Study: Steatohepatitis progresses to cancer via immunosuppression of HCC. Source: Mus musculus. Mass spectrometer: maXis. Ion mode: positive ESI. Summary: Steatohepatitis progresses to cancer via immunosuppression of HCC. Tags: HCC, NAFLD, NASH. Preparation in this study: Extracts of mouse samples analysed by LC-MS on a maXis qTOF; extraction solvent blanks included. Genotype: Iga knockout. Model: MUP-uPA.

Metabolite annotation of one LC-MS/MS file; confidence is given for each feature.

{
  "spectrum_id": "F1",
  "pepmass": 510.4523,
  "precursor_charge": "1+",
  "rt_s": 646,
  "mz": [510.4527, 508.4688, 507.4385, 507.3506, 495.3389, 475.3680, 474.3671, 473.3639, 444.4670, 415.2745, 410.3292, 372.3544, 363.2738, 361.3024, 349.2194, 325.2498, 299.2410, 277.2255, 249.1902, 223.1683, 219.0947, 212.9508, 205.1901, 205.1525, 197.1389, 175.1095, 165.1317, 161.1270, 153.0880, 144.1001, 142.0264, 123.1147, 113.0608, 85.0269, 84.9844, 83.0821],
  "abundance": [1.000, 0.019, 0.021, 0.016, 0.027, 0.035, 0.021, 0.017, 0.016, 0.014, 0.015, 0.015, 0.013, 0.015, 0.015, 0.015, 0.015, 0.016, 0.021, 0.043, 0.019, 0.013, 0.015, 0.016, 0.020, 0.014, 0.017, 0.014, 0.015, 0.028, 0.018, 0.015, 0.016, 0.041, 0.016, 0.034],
  "ann": ["precursor", "", "", "", "", "", "", "", "", "", "", "", "", "", "", "", "", "", "", "C14H23O2+", "", "", "", "", "", "", "", "", "", "", "", "", "", "", "", ""]
}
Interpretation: [M+H]+ of CAR 24:1, C31H59NO4 (rule-based lipid annotation).

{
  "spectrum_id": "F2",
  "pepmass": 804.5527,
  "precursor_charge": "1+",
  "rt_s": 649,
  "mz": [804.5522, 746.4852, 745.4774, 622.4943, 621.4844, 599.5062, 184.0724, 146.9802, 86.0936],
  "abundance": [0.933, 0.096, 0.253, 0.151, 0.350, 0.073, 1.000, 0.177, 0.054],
  "ann": ["precursor", "", "C41H71NaO8P+ (C3H9N lost)", "", "", "", "", "C2H5NaO4P+", ""]
}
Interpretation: Composition C44H80NNaO8P+; not identified further. Likely class: Glycerophospholipids. Confidence 0.98.

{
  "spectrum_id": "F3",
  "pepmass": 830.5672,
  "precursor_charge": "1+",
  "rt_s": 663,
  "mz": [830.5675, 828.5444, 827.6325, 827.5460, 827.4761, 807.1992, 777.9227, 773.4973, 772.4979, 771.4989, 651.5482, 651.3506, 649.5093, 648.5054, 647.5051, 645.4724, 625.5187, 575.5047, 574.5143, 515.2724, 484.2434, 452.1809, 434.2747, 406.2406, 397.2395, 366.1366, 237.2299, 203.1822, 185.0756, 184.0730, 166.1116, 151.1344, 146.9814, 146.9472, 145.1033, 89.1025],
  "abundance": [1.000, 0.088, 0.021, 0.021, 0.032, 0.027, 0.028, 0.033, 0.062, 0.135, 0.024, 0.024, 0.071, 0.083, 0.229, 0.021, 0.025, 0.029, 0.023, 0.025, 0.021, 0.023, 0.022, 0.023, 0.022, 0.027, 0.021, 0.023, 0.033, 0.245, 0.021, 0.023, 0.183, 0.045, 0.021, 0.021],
  "ann": ["precursor", "", "", "", "", "", "", "", "C43H74NaO8P+•", "", "", "", "", "", "", "", "", "C40H65NO+•", "", "", "", "", "", "", "", "", "", "", "", "", "", "", "C2H5NaO4P+", "C3O5P+", "", ""]
}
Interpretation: Composition C46H82NNaO8P+; not identified further. Likely class: Glycerophospholipids. Confidence 0.94.

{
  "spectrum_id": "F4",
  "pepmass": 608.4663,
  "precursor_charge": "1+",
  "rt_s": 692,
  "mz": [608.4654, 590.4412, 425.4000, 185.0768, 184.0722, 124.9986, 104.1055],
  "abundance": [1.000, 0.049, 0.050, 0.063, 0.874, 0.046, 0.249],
  "ann": ["precursor", "", "", "", "C5H15NO4P+", "C2H6O4P+", "C5H14NO+"]
}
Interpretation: lysophosphatidylcholine; LPC 24:0; C32H66NO7P; [M+H]+. Branching and the place of the chain on the backbone are not determined.

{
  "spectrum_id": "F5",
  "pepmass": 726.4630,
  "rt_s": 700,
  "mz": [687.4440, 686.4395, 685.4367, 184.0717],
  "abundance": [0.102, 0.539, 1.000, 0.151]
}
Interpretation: Unknown.
